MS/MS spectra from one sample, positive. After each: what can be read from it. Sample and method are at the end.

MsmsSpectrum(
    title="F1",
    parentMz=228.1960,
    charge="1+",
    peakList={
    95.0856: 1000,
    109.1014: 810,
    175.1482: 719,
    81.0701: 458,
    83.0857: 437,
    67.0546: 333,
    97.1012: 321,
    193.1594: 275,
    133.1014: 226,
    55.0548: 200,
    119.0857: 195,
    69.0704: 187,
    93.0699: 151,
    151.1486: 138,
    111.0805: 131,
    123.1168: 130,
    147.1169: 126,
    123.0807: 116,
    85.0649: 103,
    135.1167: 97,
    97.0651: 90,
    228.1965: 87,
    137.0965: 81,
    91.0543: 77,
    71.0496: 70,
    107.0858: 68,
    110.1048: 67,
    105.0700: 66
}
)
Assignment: The ion is C13H26NO2+. Class: Fatty Acyls. Estimated probability 1.00. Retention 4.1 min.
Peak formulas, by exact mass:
- 55.0548 = C4H7+
- 67.0546 = C5H7+
- 69.0704 = C5H9+
- 71.0496 = C4H7O+
- 81.0701 = C6H9+
- 83.0857 = C6H11+
- 85.0649 = C5H9O+
- 91.0543 = C7H7+
- 93.0699 = C7H9+
- 95.0856 = C7H11+
- 97.0651 = C6H9O+
- 97.1012 = C7H13+
- 105.0700 = C8H9+
- 107.0858 = C8H11+
- 109.1014 = C8H13+
- 111.0805 = C7H11O+
- 119.0857 = C9H11+
- 123.0807 = C8H11O+
- 123.1168 = C9H15+
- 133.1014 = C10H13+ (C3H13NO2 lost)
- 135.1167 = C10H15+ (C3H11NO2 lost)
- 147.1169 = C11H15+ (C2H11NO2 lost)
- 151.1486 = C11H19+ (C2H7NO2 lost)
- 175.1482 = C13H19+ (2 H2O + NH3 lost)
- 193.1594 = C13H21O+ (H2O + NH3 lost)
- 228.1965 = C13H26NO2+ precursor

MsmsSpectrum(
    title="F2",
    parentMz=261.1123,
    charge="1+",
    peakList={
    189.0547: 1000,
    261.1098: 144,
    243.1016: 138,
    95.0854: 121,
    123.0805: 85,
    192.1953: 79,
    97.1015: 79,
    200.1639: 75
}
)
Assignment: The ion is C15H17O4+. Estimated probability 0.97. Retention 4.0 min.
Peak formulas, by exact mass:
- 95.0854 = C7H11+
- 97.1015 = C7H13+
- 123.0805 = C8H11O+
- 189.0547 = C11H9O3+ (C4H8O lost)
- 243.1016 = C15H15O3+ (H2O lost)
- 261.1098 = C15H17O4+ precursor

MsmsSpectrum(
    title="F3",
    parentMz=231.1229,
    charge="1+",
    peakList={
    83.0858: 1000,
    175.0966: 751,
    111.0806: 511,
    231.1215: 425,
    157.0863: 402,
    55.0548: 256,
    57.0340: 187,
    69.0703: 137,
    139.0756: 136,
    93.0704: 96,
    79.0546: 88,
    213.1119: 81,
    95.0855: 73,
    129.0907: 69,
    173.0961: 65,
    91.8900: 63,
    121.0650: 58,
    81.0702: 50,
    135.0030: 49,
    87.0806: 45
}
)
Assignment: The ion is C11H19O5+. Estimated probability 0.99. Retention 3.8 min.
Peak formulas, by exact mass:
- 55.0548 = C4H7+
- 57.0340 = C3H5O+
- 69.0703 = C5H9+
- 79.0546 = C6H7+
- 81.0702 = C6H9+
- 83.0858 = C6H11+
- 87.0806 = C5H11O+
- 93.0704 = C7H9+
- 95.0855 = C7H11+
- 111.0806 = C7H11O+
- 121.0650 = C8H9O+
- 129.0907 = C7H13O2+
- 139.0756 = C8H11O2+ (C3H8O3 lost)
- 157.0863 = C8H13O3+ (C3H6O2 lost)
- 175.0966 = C8H15O4+ (C3H4O lost)
- 213.1119 = C11H17O4+ (H2O lost)
- 231.1215 = C11H19O5+ precursor

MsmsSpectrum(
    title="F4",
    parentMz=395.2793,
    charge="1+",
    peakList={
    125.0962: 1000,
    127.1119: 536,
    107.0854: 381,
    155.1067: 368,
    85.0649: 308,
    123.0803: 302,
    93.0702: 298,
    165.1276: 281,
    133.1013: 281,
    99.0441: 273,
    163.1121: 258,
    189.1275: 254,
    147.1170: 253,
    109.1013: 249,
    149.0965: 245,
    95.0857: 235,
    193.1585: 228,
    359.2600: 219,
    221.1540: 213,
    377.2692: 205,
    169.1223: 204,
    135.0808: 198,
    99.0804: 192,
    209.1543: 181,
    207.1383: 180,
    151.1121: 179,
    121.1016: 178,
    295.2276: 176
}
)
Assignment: The ion is C23H39O5+. Estimated probability 0.98. Retention 4.1 min.
Peak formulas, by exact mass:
- 85.0649 = C5H9O+
- 93.0702 = C7H9+
- 95.0857 = C7H11+
- 99.0441 = C5H7O2+
- 99.0804 = C6H11O+
- 107.0854 = C8H11+
- 109.1013 = C8H13+
- 121.1016 = C9H13+
- 123.0803 = C8H11O+
- 125.0962 = C8H13O+
- 127.1119 = C8H15O+
- 133.1013 = C10H13+
- 135.0808 = C9H11O+
- 147.1170 = C11H15+
- 149.0965 = C10H13O+
- 151.1121 = C10H15O+
- 155.1067 = C9H15O2+
- 163.1121 = C11H15O+
- 165.1276 = C11H17O+
- 169.1223 = C10H17O2+
- 189.1275 = C13H17O+
- 193.1585 = C13H21O+
- 207.1383 = C13H19O2+
- 209.1543 = C13H21O2+
- 221.1540 = C14H21O2+
- 295.2276 = C18H31O3+
- 377.2692 = C23H37O4+ (H2O lost)

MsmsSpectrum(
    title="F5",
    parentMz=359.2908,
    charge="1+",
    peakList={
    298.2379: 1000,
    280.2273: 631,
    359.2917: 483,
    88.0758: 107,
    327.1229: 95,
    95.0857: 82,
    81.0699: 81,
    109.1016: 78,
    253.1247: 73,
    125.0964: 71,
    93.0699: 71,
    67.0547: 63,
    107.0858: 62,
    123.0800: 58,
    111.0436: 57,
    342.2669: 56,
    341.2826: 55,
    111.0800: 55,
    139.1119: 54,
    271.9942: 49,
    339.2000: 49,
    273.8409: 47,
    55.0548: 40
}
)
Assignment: Ion C19H39N2O4+, likely [M+H]+ of C19H38N2O4; structure open. Estimated probability 0.95. Retention 4.1 min.
Peak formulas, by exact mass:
- 67.0547 = C5H7+
- 81.0699 = C6H9+
- 88.0758 = C4H10NO+
- 93.0699 = C7H9+
- 95.0857 = C7H11+
- 107.0858 = C8H11+
- 109.1016 = C8H13+
- 111.0436 = C6H7O2+
- 111.0800 = C7H11O+
- 123.0800 = C8H11O+
- 125.0964 = C8H13O+
- 139.1119 = C9H15O+
- 280.2273 = C17H30NO2+ (C2H9NO2 lost)
- 298.2379 = C17H32NO3+ (C2H7NO lost)
- 359.2917 = C19H39N2O4+ precursor

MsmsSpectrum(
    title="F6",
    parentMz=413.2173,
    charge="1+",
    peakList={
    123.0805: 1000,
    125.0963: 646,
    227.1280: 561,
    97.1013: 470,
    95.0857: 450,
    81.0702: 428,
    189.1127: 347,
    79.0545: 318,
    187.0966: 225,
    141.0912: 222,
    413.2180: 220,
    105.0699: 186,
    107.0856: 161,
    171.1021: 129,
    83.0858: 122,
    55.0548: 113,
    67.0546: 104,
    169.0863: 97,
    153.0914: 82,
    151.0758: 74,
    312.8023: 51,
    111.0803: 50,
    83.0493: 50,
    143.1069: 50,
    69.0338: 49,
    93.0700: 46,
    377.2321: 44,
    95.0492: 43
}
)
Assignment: The ion is C21H33O8+. Another ion of the same compound would help confirm this. Estimated probability 0.92. Retention 3.8 min.
Peak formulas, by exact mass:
- 55.0548 = C4H7+
- 67.0546 = C5H7+
- 69.0338 = C4H5O+
- 79.0545 = C6H7+
- 81.0702 = C6H9+
- 83.0493 = C5H7O+
- 83.0858 = C6H11+
- 93.0700 = C7H9+
- 95.0492 = C6H7O+
- 95.0857 = C7H11+
- 97.1013 = C7H13+
- 105.0699 = C8H9+
- 107.0856 = C8H11+
- 111.0803 = C7H11O+
- 123.0805 = C8H11O+
- 125.0963 = C8H13O+
- 141.0912 = C8H13O2+
- 143.1069 = C8H15O2+
- 151.0758 = C9H11O2+
- 153.0914 = C9H13O2+
- 169.0863 = C9H13O3+
- 171.1021 = C9H15O3+
- 187.0966 = C9H15O4+
- 189.1127 = C9H17O4+
- 227.1280 = C12H19O4+
- 413.2180 = C21H33O8+ precursor

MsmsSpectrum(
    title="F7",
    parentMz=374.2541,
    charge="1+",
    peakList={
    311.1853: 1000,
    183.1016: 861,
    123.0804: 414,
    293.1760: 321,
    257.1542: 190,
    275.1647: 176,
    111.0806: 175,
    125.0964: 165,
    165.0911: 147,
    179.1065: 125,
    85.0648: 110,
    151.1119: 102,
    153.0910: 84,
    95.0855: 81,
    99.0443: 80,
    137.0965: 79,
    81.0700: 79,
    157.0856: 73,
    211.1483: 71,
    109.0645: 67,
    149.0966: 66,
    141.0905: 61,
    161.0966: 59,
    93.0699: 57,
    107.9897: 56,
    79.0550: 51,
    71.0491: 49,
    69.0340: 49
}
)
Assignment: Ion C19H36NO6+, likely [M+NH4]+ of C19H32O6; structure open. Estimated probability 0.91. Retention 4.1 min.
Peak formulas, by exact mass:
- 69.0340 = C4H5O+
- 71.0491 = C4H7O+
- 79.0550 = C6H7+
- 81.0700 = C6H9+
- 85.0648 = C5H9O+
- 93.0699 = C7H9+
- 95.0855 = C7H11+
- 99.0443 = C5H7O2+
- 109.0645 = C7H9O+
- 111.0806 = C7H11O+
- 123.0804 = C8H11O+
- 125.0964 = C8H13O+
- 137.0965 = C9H13O+
- 141.0905 = C8H13O2+
- 149.0966 = C10H13O+
- 151.1119 = C10H15O+
- 153.0910 = C9H13O2+
- 157.0856 = C8H13O3+
- 161.0966 = C11H13O+
- 165.0911 = C10H13O2+
- 179.1065 = C11H15O2+
- 183.1016 = C10H15O3+
- 211.1483 = C16H19+
- 257.1542 = C17H21O2+
- 275.1647 = C17H23O3+ (C2H13NO3 lost)
- 293.1760 = C17H25O4+ (C2H11NO2 lost)
- 311.1853 = C17H27O5+ (C2H9NO lost)

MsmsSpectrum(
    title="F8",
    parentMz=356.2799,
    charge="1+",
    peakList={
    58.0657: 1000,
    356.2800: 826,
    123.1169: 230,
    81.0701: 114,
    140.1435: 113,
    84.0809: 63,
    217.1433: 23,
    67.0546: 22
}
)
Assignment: The ion is C20H38NO4+. Class: Fatty Acyls. Estimated probability 1.00. Retention 3.9 min.
Peak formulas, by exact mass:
- 58.0657 = C3H8N+
- 81.0701 = C6H9+
- 84.0809 = C5H10N+
- 123.1169 = C9H15+
- 140.1435 = C9H18N+
- 356.2800 = C20H38NO4+ precursor

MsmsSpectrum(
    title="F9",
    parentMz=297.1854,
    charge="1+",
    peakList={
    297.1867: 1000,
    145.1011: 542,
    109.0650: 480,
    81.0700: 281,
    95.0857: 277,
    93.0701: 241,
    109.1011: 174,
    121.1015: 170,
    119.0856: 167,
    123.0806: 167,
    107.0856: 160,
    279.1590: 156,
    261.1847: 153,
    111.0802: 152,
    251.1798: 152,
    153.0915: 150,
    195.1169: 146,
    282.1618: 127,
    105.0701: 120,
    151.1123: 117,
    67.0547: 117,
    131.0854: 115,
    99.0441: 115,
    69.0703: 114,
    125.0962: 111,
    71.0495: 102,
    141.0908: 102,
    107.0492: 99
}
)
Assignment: The ion is C20H25O2+. Estimated probability 0.99. Retention 3.9 min.
Peak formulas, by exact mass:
- 67.0547 = C5H7+
- 69.0703 = C5H9+
- 71.0495 = C4H7O+
- 81.0700 = C6H9+
- 93.0701 = C7H9+
- 95.0857 = C7H11+
- 99.0441 = C5H7O2+
- 105.0701 = C8H9+
- 107.0492 = C7H7O+
- 107.0856 = C8H11+
- 109.0650 = C7H9O+
- 109.1011 = C8H13+
- 111.0802 = C7H11O+
- 119.0856 = C9H11+
- 121.1015 = C9H13+
- 123.0806 = C8H11O+
- 125.0962 = C8H13O+
- 131.0854 = C10H11+
- 141.0908 = C8H13O2+
- 145.1011 = C11H13+
- 151.1123 = C10H15O+
- 153.0915 = C9H13O2+
- 195.1169 = C15H15+
- 251.1798 = C19H23+ (CH2O2 lost)
- 282.1618 = C19H22O2+•
- 297.1867 = C20H25O2+ precursor

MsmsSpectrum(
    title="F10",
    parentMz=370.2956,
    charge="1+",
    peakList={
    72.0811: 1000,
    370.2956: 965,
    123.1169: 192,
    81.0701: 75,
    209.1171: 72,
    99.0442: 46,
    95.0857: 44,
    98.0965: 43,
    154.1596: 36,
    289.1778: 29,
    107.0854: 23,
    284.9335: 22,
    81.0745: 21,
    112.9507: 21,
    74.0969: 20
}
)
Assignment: [M+H]+ of Methyl 1,2,2,6,6-pentamethyl-4-piperidinyl sebacate (C21H39NO4); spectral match. COC(=O)CCCCCCCCC(=O)OC1CC(C)(C)N(C)C(C)(C)C1 Isomers are not excluded. Retention 3.9 min.
Peak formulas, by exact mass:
- 72.0811 = C4H10N+
- 81.0701 = C6H9+
- 95.0857 = C7H11+
- 98.0965 = C6H12N+
- 123.1169 = C9H15+
- 154.1596 = C10H20N+ from *C1CC(C)(C)N(C)C(C)(C)C1
- 370.2956 = C21H40NO4+ precursor

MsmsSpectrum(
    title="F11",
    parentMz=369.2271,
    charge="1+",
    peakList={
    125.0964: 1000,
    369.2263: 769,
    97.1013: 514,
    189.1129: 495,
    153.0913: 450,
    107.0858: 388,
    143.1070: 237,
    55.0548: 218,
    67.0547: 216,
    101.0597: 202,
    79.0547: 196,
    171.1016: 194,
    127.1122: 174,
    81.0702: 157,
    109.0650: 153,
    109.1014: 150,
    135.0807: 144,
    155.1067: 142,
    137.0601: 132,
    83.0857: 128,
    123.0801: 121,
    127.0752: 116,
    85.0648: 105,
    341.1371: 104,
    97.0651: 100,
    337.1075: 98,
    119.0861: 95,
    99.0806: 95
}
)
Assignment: The ion is C20H33O6+. Estimated probability 1.00. Retention 3.8 min.
Peak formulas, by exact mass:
- 55.0548 = C4H7+
- 67.0547 = C5H7+
- 79.0547 = C6H7+
- 81.0702 = C6H9+
- 83.0857 = C6H11+
- 85.0648 = C5H9O+
- 97.0651 = C6H9O+
- 97.1013 = C7H13+
- 99.0806 = C6H11O+
- 101.0597 = C5H9O2+
- 107.0858 = C8H11+
- 109.0650 = C7H9O+
- 109.1014 = C8H13+
- 119.0861 = C9H11+
- 123.0801 = C8H11O+
- 125.0964 = C8H13O+
- 127.0752 = C7H11O2+
- 127.1122 = C8H15O+
- 135.0807 = C9H11O+
- 137.0601 = C8H9O2+
- 143.1070 = C8H15O2+
- 153.0913 = C9H13O2+
- 155.1067 = C9H15O2+
- 171.1016 = C9H15O3+
- 189.1129 = C9H17O4+
- 369.2263 = C20H33O6+ precursor

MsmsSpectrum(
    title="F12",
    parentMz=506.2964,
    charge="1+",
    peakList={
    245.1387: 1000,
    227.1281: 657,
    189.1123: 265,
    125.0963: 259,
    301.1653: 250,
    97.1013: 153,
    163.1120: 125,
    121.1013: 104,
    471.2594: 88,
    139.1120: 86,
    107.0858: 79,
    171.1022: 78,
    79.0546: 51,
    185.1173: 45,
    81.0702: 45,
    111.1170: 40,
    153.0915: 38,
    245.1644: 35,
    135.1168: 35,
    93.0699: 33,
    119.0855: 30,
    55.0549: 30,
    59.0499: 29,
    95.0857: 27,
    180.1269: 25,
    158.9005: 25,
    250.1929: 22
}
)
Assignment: The ion is C24H44NO10+. Estimated probability 0.97. Retention 4.0 min.
Peak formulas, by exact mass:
- 79.0546 = C6H7+
- 81.0702 = C6H9+
- 97.1013 = C7H13+
- 107.0858 = C8H11+
- 121.1013 = C9H13+
- 125.0963 = C8H13O+
- 139.1120 = C9H15O+
- 163.1120 = C11H15O+
- 171.1022 = C9H15O3+
- 185.1173 = C10H17O3+
- 189.1123 = C9H17O4+
- 227.1281 = C12H19O4+
- 245.1387 = C12H21O5+
- 301.1653 = C15H25O6+
- 471.2594 = C24H39O9+ (H2O + NH3 lost)

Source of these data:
Sample origin: Homo sapiens
Instrument: Q Exactive
Material: skin swab
Data set: Pharm vs Control Skin study
